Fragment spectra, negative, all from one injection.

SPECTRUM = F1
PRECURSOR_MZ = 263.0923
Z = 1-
263.0923 [87] (C14H15O5- (precursor))
235.0974 [100] (C13H15O4- (CO lost))
192.0428 [11] (C10H8O4-•)
178.0270 [12] (C9H6O4-•)
166.0270 [8]
164.0479 [19] (C9H8O3-•)
150.0322 [20] (C8H6O3-•)
147.0815 [6] (C10H11O-)
138.0323 [8]
83.0138 [6] (C4H3O2-)
Result: Ion formula C14H15O5-; adduct and structure open. Collision energy 27.5.

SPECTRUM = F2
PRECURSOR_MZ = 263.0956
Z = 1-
263.0956 [5] (C11H19O5S- (precursor))
221.0852 [18] (C9H17O4S- (C2H2O lost))
203.0744 [7] (C9H15O3S- (C2H4O2 lost))
134.0725 [2]
133.0693 [100] (C6H13OS-)
87.0275 [3]
87.0088 [4] (C3H3O3-)
59.0138 [5] (C2H3O2-)
58.9960 [3]
Result: Ion C11H19O5S-, likely [M-H]- of C11H20O5S; structure open. Likely class: Carboxylic acids and derivatives. Collision energy 27.5.

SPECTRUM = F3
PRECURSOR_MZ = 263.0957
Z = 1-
263.0935 [4] (C11H19O5S- (precursor))
221.0853 [16] (C9H17O4S- (C2H2O lost))
203.0745 [6] (C9H15O3S- (C2H4O2 lost))
134.0730 [2]
133.0693 [100] (C6H13OS-)
87.0274 [3]
87.0088 [3]
59.0138 [6] (C2H3O2-)
58.9959 [4]
Result: Ion C11H19O5S-, likely [M-H]- of C11H20O5S; structure open. Likely class: Carboxylic acids and derivatives. Collision energy 27.5.

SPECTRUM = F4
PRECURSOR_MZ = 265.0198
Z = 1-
175.0247 [100] (C6H7O6- (C2H2O4 lost))
115.0037 [45] (C4H3O4-)
88.9880 [45] (C2HO4-)
87.0087 [27] (C3H3O3-)
73.0295 [2]
72.9928 [2]
71.0138 [14] (C3H3O2-)
60.9930 [7] (CHO3-)
59.0137 [9] (C2H3O2-)
Result: Best ion formula, uncertain: C8H9O10-. Collision energy 27.5.

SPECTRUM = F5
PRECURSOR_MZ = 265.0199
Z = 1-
175.0247 [100] (C6H7O6- (C2H2O4 lost))
135.0485 [28]
115.0038 [45] (C4H3O4-)
89.0245 [9] (C3H5O3-)
88.9880 [46] (C2HO4-)
87.0087 [28] (C3H3O3-)
85.0294 [8] (C4H5O2-)
71.0138 [24] (C3H3O2-)
60.9931 [8] (CHO3-)
59.0138 [25] (C2H3O2-)
Result: Best ion formula, uncertain: C8H9O10-. Collision energy 27.5.

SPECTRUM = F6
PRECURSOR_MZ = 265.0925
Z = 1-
265.0926 [99] (C10H17O8- (precursor))
143.0349 [6] (C6H7O4-)
119.0350 [31] (C4H7O4-)
113.0244 [21] (C5H5O3-)
103.0401 [26] (C4H7O3-)
101.0244 [33] (C4H5O3-)
89.0244 [64] (C3H5O3-)
85.0295 [22] (C4H5O2-)
71.0138 [53] (C3H3O2-)
59.0138 [100] (C2H3O2-)
Result: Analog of 2-methylidene-4-[(2R,3R,4S,5S,6R)-3,4,5-trihydroxy-6-(hydroxymethyl)oxan-2-yl]oxybutanoic acid (C=C(CCOC1OC(CO)C(O)C(O)C1O)C(=O)O); mass difference -12.0000, -C. That gives C10H18O8 ([M-H]-). Treat the relationship as a lead only. Collision energy 27.5.

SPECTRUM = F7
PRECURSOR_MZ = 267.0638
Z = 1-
96.9696 [100] (H2O4P-)
78.9590 [39] (O3P-)
Result: Ion C9H16O7P-, likely [M-H]- of C9H17O7P; structure open. Collision energy 27.5.

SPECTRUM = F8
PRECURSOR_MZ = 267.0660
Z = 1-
267.0658 [100] (C16H11O4- (precursor))
239.0710 [2] (C15H11O3- (CO lost))
227.0348 [5] (C13H7O4- (C3H4 lost))
225.0553 [14] (C14H9O3- (C2H2O lost))
224.0473 [7]
196.0528 [3] (C13H8O2-•)
181.0656 [3] (C13H9O- (C3H2O3 lost))
179.0502 [2] (C13H7O- (C3H4O3 lost))
141.0192 [1] (C6H5O4-)
59.0138 [2] (C2H3O2-)
Result: Ion C16H11O4-, likely [M-H]- of C16H12O4; structure open. Collision energy 27.5.
Structure candidates for C16H12O4 [M-H]-, most likely first: 1-acetyl-3-hydroxy-7-methylbenzo[c]chromen-6-one, CC(=O)c1cc(O)cc2oc(=O)c3c(C)cccc3c12, p=0.25; 2-acetyl-3-hydroxy-4-methyl-6H-benzo[c]chromen-6-one, CC(=O)c1cc2c(oc(=O)c3ccccc32)c(C)c1O, p=0.06; (3-acetylbenzo[g][1]benzofuran-5-yl) acetate, CC(=O)Oc1cc2c(C(C)=O)coc2c2ccccc12, p=0.06; other, p=0.63

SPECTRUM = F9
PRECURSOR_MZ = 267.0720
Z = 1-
267.0719 [100] (C9H15O9- (precursor))
191.0560 [70] (C7H11O6- (C2H4O3 lost))
113.0244 [34] (C5H5O3-)
89.0244 [10] (C3H5O3-)
88.0404 [17]
87.0087 [17] (C3H3O3-)
85.0294 [32] (C4H5O2-)
75.0088 [14] (C2H3O3-)
71.0138 [34] (C3H3O2-)
59.0138 [24] (C2H3O2-)
Result: Ion C9H15O9-, likely [M-H]- of C9H16O9; structure open. Collision energy 27.5.

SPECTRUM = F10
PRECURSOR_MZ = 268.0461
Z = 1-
268.0460 [73] (C11H10NO7- (precursor))
236.0197 [9] (C10H6NO6- (CH4O lost))
208.0250 [100] (C9H6NO5- (C2H4O2 lost))
184.0248 [6] (C7H6NO5- (C4H4O2 lost))
180.0302 [40] (C8H6NO4- (C3H4O3 lost))
164.0352 [18] (C8H6NO3-)
156.0303 [13] (C6H6NO4-)
152.0353 [23] (C7H6NO3-)
142.0145 [10] (C5H4NO4-)
136.0404 [7] (C7H6NO2-)
Result: Ion formula C11H10NO7-; adduct and structure open. Collision energy 27.5.

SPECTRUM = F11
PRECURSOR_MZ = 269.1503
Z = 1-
269.1505 [28] (C13H21N2O4- (precursor))
225.1606 [13] (C12H21N2O2- (CO2 lost))
154.0873 [25] (C8H12NO2-)
126.0924 [7] (C7H12NO-)
114.0560 [100] (C5H8NO2-)
Result: Ion formula C13H21N2O4-; adduct and structure open. Likely class: Carboxylic acids and derivatives. Collision energy 27.5.

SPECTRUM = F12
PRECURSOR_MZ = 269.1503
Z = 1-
269.1505 [28] (C13H21N2O4- (precursor))
225.1606 [13] (C12H21N2O2- (CO2 lost))
154.0873 [25] (C8H12NO2-)
126.0924 [7] (C7H12NO-)
114.0560 [100] (C5H8NO2-)
Result: Ion formula C13H21N2O4-; adduct and structure open. Likely class: Carboxylic acids and derivatives. Collision energy 27.5.

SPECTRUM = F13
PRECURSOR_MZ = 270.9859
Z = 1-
173.0089 [15] (C6H5O6- (H3PO4 lost))
142.9985 [35] (C5H3O5-)
124.9879 [3]
96.9696 [100] (H2O4P-)
78.9590 [43] (O3P-)
71.0137 [5] (C3H3O2-)
Result: Ion C6H8O10P-, likely [M-H]- of C6H9O10P; structure open. Collision energy 27.5.
Structure candidates for C6H9O10P [M-H]-, most likely first: O=C1OC(C(O)(CO)OP(=O)(O)O)C(O)=C1O, p=0.10; O=C1OC(C(O)CO)C(O)=C1OOP(=O)(O)O, p=0.05; O=C1OC(CO)(C(O)OP(=O)(O)O)C(O)=C1O (in silico), p=0.05; O=C1OC(OP(=O)(O)O)(C(O)CO)C(O)=C1O (in silico), p=0.03; other, p=0.77

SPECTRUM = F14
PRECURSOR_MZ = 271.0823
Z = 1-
271.0820 [100] (C12H15O7- (precursor))
197.0816 [5] (C10H13O4- (C2H2O3 lost))
174.0168 [54] (C6H6O6-•)
153.0922 [12] (C9H13O2-)
153.0555 [5] (C8H9O3-)
125.0971 [31] (C8H13O-)
125.0604 [5] (C7H9O2-)
97.0659 [7] (C6H9O-)
83.0139 [7] (C4H3O2-)
71.0138 [8] (C3H3O2-)
Result: Ion C12H15O7-, likely [M-H]- of C12H16O7; structure open. Collision energy 27.5.

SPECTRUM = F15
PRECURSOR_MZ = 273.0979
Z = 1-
211.0970 [18] (C11H15O4- (CH2O3 lost))
175.0246 [100] (C6H7O6- (C6H10O lost))
165.0920 [15] (C10H13O2-)
151.0764 [32] (C9H11O2-)
123.0817 [13] (C8H11O-)
115.0037 [66] (C4H3O4-)
108.0215 [13] (C6H4O2-•)
87.0087 [36] (C3H3O3-)
71.0137 [23] (C3H3O2-)
59.0138 [19] (C2H3O2-)
Result: Ion C12H17O7-, likely [M-H]- of C12H18O7; structure open. Collision energy 27.5.

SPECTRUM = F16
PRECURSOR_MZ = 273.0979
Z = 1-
176.0279 [3]
175.0246 [100] (C6H7O6- (C6H10O lost))
127.0038 [3]
115.0037 [86] (C4H3O4-)
87.0087 [49] (C3H3O3-)
85.0294 [3]
83.0137 [3]
72.9930 [2]
71.0138 [26] (C3H3O2-)
59.0138 [17] (C2H3O2-)
Result: Ion C12H17O7-, likely [M-H]- of C12H18O7; structure open. Collision energy 27.5.

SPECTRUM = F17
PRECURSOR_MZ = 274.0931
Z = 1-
274.0921 [22] (C11H16NO7- (precursor))
256.0825 [100] (C11H14NO6- (H2O lost))
212.0927 [23] (C10H14NO4- (CH2O3 lost))
184.0020 [18] (C7H4O6-•)
146.0823 [60] (C6H12NO3-)
146.0459 [32] (C5H8NO4-)
128.0354 [41] (C5H6NO3-)
100.0406 [16] (C4H6NO2-)
82.0298 [22] (C4H4NO-)
72.0455 [42] (C3H6NO-)
Result: Ion formula C11H16NO7-; adduct and structure open. Likely class: Carboxylic acids and derivatives. Collision energy 27.5.

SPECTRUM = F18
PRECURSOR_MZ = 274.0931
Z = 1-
274.0925 [17] (C11H16NO7- (precursor))
256.0826 [100] (C11H14NO6- (H2O lost))
212.0927 [19] (C10H14NO4- (CH2O3 lost))
210.0772 [16] (C10H12NO4- (CH2O2 + H2O lost))
146.0823 [38] (C6H12NO3-)
126.0925 [12] (C7H12NO-)
126.0561 [12] (C6H8NO2-)
100.0403 [14] (C4H6NO2-)
82.0298 [26] (C4H4NO-)
72.0454 [44] (C3H6NO-)
Result: Ion formula C11H16NO7-; adduct and structure open. Likely class: Carboxylic acids and derivatives. Collision energy 27.5.

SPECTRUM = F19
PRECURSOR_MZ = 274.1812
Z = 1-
274.1810 [50] (C17H24NO2- (precursor))
256.1165 [4]
231.1942 [6]
230.1912 [100] (C16H24N- (CO2 lost))
204.1757 [17] (C14H22N- (C3H2O2 lost))
164.1447 [7] (C11H18N-)
162.1287 [27] (C11H16N-)
160.1134 [6] (C11H14N-)
108.0819 [5] (C7H10N-)
79.0552 [13] (C6H7-)
Result: Ion C17H24NO2-, likely [M-H]- of C17H25NO2; structure open. Collision energy 27.5.

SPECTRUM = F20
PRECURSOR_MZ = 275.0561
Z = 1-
275.0560 [100] (C14H11O6- (precursor))
232.0697 [5]
231.0661 [87] (C13H11O4- (CO2 lost))
220.0374 [9]
203.0350 [6] (C11H7O4- (C3H4O2 lost))
190.0584 [4]
189.0556 [94] (C11H9O3- (C3H2O3 lost))
188.0477 [22] (C11H8O3-•)
145.0658 [9] (C10H9O-)
121.0658 [3]
Result: Ion C14H11O6-, likely [M-H]- of C14H12O6; structure open. Collision energy 27.5.
Structure candidates for C14H12O6 [M-H]-, most likely first: Cc1cc2cc(O)cc(O)c2c(O)c1C(=O)CC(=O)O, p=0.19; CC(=O)Oc1cc2c(C(=O)O)c(C)oc2cc1C(C)=O, p=0.05; other, p=0.76

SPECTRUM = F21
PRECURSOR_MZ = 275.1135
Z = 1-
275.1135 [22] (C12H19O7- (precursor))
233.1028 [54] (C10H17O6- (C2H2O lost))
216.0954 [5]
215.0922 [100] (C10H15O5- (C2H4O2 lost))
197.0820 [5] (C10H13O4- (C2H6O3 lost))
171.1026 [34] (C9H15O3-)
169.0869 [8] (C9H13O3-)
153.0920 [16] (C9H13O2-)
125.0972 [19] (C8H13O-)
59.0137 [12] (C2H3O2-)
Result: Ion formula C12H19O7-; adduct and structure open. Collision energy 27.5.

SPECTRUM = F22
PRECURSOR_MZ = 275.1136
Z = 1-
275.1136 [38] (C12H19O7- (precursor))
233.1028 [54] (C10H17O6- (C2H2O lost))
215.0922 [69] (C10H15O5- (C2H4O2 lost))
173.0817 [40] (C8H13O4-)
171.1026 [79] (C9H15O3-)
155.0710 [7] (C8H11O3-)
153.0918 [11] (C9H13O2-)
125.0972 [19] (C8H13O-)
111.0816 [11] (C7H11O-)
59.0137 [100] (C2H3O2-)
Result: Ion formula C12H19O7-; adduct and structure open. Collision energy 27.5.

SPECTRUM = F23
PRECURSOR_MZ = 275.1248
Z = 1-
275.1246 [34] (C11H19N2O6- (precursor))
257.1142 [23] (C11H17N2O5- (H2O lost))
239.1034 [18] (C11H15N2O4- (2 H2O lost))
213.1243 [14] (C10H17N2O3- (CH2O3 lost))
146.0822 [86] (C6H12NO3-)
128.0353 [100] (C5H6NO3-)
127.0512 [18] (C5H7N2O2-)
126.0561 [19] (C6H8NO2-)
101.0719 [8] (C4H9N2O-)
84.0454 [7] (C4H6NO-)
Result: Ion formula C11H19N2O6-; adduct and structure open. Likely class: Carboxylic acids and derivatives. Collision energy 27.5.

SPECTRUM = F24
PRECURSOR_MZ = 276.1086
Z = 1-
276.1087 [50] (C11H18NO7- (precursor))
258.0981 [29] (C11H16NO6- (H2O lost))
186.1136 [21] (C9H16NO3- (C2H2O4 lost))
146.0822 [100] (C6H12NO3-)
129.0194 [97] (C5H5O4-)
126.0560 [17] (C6H8NO2-)
101.0243 [16] (C4H5O3-)
85.0295 [26] (C4H5O2-)
82.0298 [14] (C4H4NO-)
72.0454 [20] (C3H6NO-)
Result: Best ion formula, uncertain: C11H18NO7-. Collision energy 27.5.

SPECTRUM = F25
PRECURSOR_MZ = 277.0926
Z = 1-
277.0929 [24] (C11H17O8- (precursor))
161.0454 [37] (C6H9O5-)
115.0401 [44] (C5H7O3-)
113.0245 [39] (C5H5O3-)
101.0244 [63] (C4H5O3-)
96.9695 [16]
85.0294 [48] (C4H5O2-)
73.0294 [32] (C3H5O2-)
71.0138 [100] (C3H3O2-)
59.0137 [39] (C2H3O2-)
Result: Ion formula C11H17O8-; adduct and structure open. Collision energy 27.5.

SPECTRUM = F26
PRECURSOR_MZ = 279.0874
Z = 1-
279.0872 [94] (C14H15O6- (precursor))
251.0922 [45] (C13H15O5- (CO lost))
235.0613 [5] (C12H11O5- (C2H4O lost))
207.0661 [100] (C11H11O4- (C3H4O2 lost))
179.0348 [10] (C9H7O4-)
178.0269 [8]
153.0193 [29] (C7H5O4-)
150.0320 [6]
141.0193 [6] (C6H5O4-)
83.0138 [8] (C4H3O2-)
Result: Ion C14H15O6-, likely [M-H]- of C14H16O6; structure open. Collision energy 27.5.

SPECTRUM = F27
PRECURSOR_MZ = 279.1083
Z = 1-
279.1082 [90] (C11H19O8- (precursor))
119.0349 [34] (C4H7O4-)
117.0557 [30] (C5H9O3-)
113.0245 [19] (C5H5O3-)
101.0244 [38] (C4H5O3-)
99.0451 [15] (C5H7O2-)
89.0244 [74] (C3H5O3-)
85.0294 [14] (C4H5O2-)
71.0138 [62] (C3H3O2-)
59.0138 [100] (C2H3O2-)
Result: Ion C11H19O8-, likely [M-H]- of C11H20O8; structure open. Collision energy 27.5.

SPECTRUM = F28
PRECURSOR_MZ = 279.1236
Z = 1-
279.1235 [12] (C15H19O5- (precursor))
205.1232 [34] (C13H17O2- (C2H2O3 lost))
187.1127 [17] (C13H15O- (C2H4O4 lost))
168.0790 [23] (C9H12O3-•)
139.0764 [100] (C8H11O2-)
137.0608 [14] (C8H9O2-)
133.0660 [7] (C9H9O-)
124.0529 [18] (C7H8O2-•)
122.0374 [14] (C7H6O2-•)
57.0344 [12] (C3H5O-)
Result: Ion C15H19O5-, likely [M-H]- of C15H20O5; structure open. Collision energy 27.5.
Structure candidates for C15H20O5 [M-H]-, most likely first: Phaseic acid, CC(C=CC1(O)C2(C)COC1(C)CC(=O)C2)=CC(=O)O, p=0.27; CC(C=CC12OCC1(O)CC(=O)CC2(C)C)=CC(=O)O, p=0.04; other, p=0.69

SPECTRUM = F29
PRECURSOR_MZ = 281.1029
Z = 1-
281.1028 [47] (C14H17O6- (precursor))
237.0766 [28] (C12H13O5- (C2H4O lost))
209.0818 [37] (C11H13O4- (C3H4O2 lost))
184.0333 [4]
183.0297 [100] (C8H7O5- (C6H10O lost))
166.0270 [7]
165.0192 [10] (C8H5O4-)
141.0193 [5] (C6H5O4-)
138.0322 [5]
137.0244 [7] (C7H5O3-)
Result: Best ion formula, uncertain: C14H17O6-. Collision energy 27.5.

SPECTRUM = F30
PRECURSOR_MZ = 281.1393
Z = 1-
281.1393 [100] (C15H21O5- (precursor))
237.1494 [12] (C14H21O3- (CO2 lost))
171.1179 [14] (C13H15-)
163.0400 [19] (C9H7O3-)
152.0175 [15]
124.0226 [12]
123.0817 [22] (C8H11O-)
119.0503 [11] (C8H7O-)
83.0502 [9] (C5H7O-)
59.0138 [15] (C2H3O2-)
Result: Ion C15H21O5-, likely [M-H]- of C15H22O5; structure open. Likely class: Prenol lipids. Collision energy 27.5.
Structure candidates for C15H22O5 [M-H]-, most likely first: CC(C=CC1(O)C2(C)COC1(C)CC(O)C2)=CC(=O)O, p=0.43; CC(C=CC1CC2(CO2)CC(CC(=O)O)O1)=CCCO, p=0.09; other, p=0.48

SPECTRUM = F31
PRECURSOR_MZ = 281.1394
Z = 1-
281.1392 [100] (C15H21O5- (precursor))
237.1495 [49] (C14H21O3- (CO2 lost))
171.1179 [31] (C13H15-)
163.0401 [29] (C9H7O3-)
135.0300 [25] (C4H7O5-)
123.0816 [27] (C8H11O-)
119.0503 [18] (C8H7O-)
87.0087 [15] (C3H3O3-)
83.0502 [13] (C5H7O-)
59.0137 [17] (C2H3O2-)
Result: Ion C15H21O5-, likely [M-H]- of C15H22O5; structure open. Likely class: Prenol lipids. Collision energy 27.5.
Structure candidates for C15H22O5 [M-H]-, most likely first: CC(C=CC1(O)C2(C)COC1(C)CC(O)C2)=CC(=O)O, p=0.43; CC(C=CC1CC2(CO2)CC(CC(=O)O)O1)=CCCO, p=0.09; other, p=0.48

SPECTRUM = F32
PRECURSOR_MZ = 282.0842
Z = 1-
282.0841 [33] (C10H12N5O5- (precursor))
150.0420 [100] (C5H4N5O-)
133.0156 [30]
126.0308 [3] (C4H4N3O2-)
108.0203 [9] (C4H2N3O-)
107.0364 [4] (C4H3N4-)
Result: Guanosine, C10H13N5O5, [M-H]-, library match (level 2). SMILES C1(O)C(CO)OC(n2cnc3c(O)nc(=N)[nH]c32)C1O. Class: Purine nucleosides. Collision energy 27.5.

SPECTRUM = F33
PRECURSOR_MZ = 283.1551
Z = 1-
283.1547 [11] (C15H23O5- (precursor))
268.0371 [5]
59.0138 [100] (C2H3O2-)
Result: Ion formula C15H23O5-; adduct and structure open. Collision energy 27.5.

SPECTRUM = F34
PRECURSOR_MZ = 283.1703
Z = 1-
283.1701 [96] (C19H23O2- (precursor))
268.0360 [3]
164.1161 [4]
163.1127 [100] (C11H15O-)
108.0534 [2]
107.0502 [100] (C7H7O-)
Result: Ion C19H23O2-, likely [M-H]- of C19H24O2; structure open. Likely class: Benzene and substituted derivatives. Collision energy 27.5.
Structure candidates for C19H24O2 [M-H]-, most likely first: Cc1ccc(O)c(Cc2cc(C)cc(C(C)(C)C)c2O)c1, p=0.39; 3-butyl-2-[(2-hydroxy-5-methylphenyl)methyl]-4-methylphenol, CCCCc1c(C)ccc(O)c1Cc1cc(C)ccc1O, p=0.03; other, p=0.58

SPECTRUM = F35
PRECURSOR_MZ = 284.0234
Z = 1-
284.0237 [8] (C11H10NO6S- (precursor))
206.0458 [100] (C10H8NO4- (CH2O2S lost))
194.0457 [15] (C9H8NO4- (C2H2O2S lost))
188.0354 [31] (C10H6NO3- (CH4O3S lost))
179.0351 [29] (C9H7O4-)
164.0354 [25] (C8H6NO3-)
160.0404 [22] (C9H6NO2-)
151.0398 [11] (C8H7O3-)
122.0248 [8] (C6H4NO2-)
83.0139 [8] (C4H3O2-)
Result: Ion C11H10NO6S-, likely [M-H]- of C11H11NO6S; structure open. Likely class: Carboxylic acids and derivatives. Collision energy 27.5.

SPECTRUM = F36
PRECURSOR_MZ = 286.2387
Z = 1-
286.2386 [100] (C16H32NO3- (precursor))
268.2271 [1]
242.2122 [2] (C14H28NO2- (C2H4O lost))
240.2334 [3] (C15H30NO- (CH2O2 lost))
118.0509 [1] (C4H8NO3-)
117.0712 [1] (C9H9-)
74.0613 [2] (C3H8NO-)
70.0297 [1] (C3H4NO-)
61.9880 [1]
59.0138 [1] (C2H3O2-)
Result: Ion formula C16H32NO3-; adduct and structure open. Collision energy 27.5.

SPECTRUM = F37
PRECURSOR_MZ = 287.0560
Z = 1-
287.0561 [62] (C15H11O6- (precursor))
259.0610 [75] (C14H11O5- (CO lost))
243.0660 [14] (C14H11O4- (CO2 lost))
201.0557 [12] (C12H9O3- (C3H2O3 lost))
177.0557 [16]
152.0114 [10]
151.0036 [14]
125.0245 [100] (C6H5O3-)
83.0138 [11] (C4H3O2-)
57.0345 [14] (C3H5O-)
Result: C15H12O6, seen as [M-H]-. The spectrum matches Dihydrokaempferol, O=C1c2c(O)cc(O)cc2OC(c2ccc(O)cc2)C1O (MSI level 2). The isomer Maesopsin (O=C1c2c(O)cc(O)cc2OC1(O)Cc1ccc(O)cc1) fits about as well. Compound class: Phenylpropanoids and polyketides > Flavonoids. Collision energy 27.5.

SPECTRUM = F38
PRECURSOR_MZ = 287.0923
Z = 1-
287.0923 [100] (C16H15O5- (precursor))
272.0688 [34] (C15H12O5-•)
269.0817 [10] (C16H13O4- (H2O lost))
257.0453 [5] (C14H9O5- (C2H6 lost))
254.0583 [10] (C15H10O4-•)
245.0814 [9] (C14H13O4- (C2H2O lost))
230.0581 [8] (C13H10O4-•)
229.0502 [4] (C13H9O4- (C3H6O lost))
203.0712 [8] (C12H11O3- (C4H4O2 lost))
188.0476 [14] (C11H8O3-•)
Result: Ion C16H15O5-, likely [M-H]- of C16H16O5; structure open. Collision energy 27.5.
Structure candidates for C16H16O5 [M-H]-, most likely first: Torosachrysone, COc1cc(O)c2c(O)c3c(cc2c1)CC(C)(O)CC3=O, p=0.08; COc1cc(O)cc2cc3c(c(O)c12)C(=O)CC(C)(O)C3, p=0.08; other, p=0.84

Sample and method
Study organism: Pleuropterus multiflorus
Acquired on: Q Exactive
Data set: Reference metabolome of Pleuropterus multiflorus, several tissues, redundant spectra removed
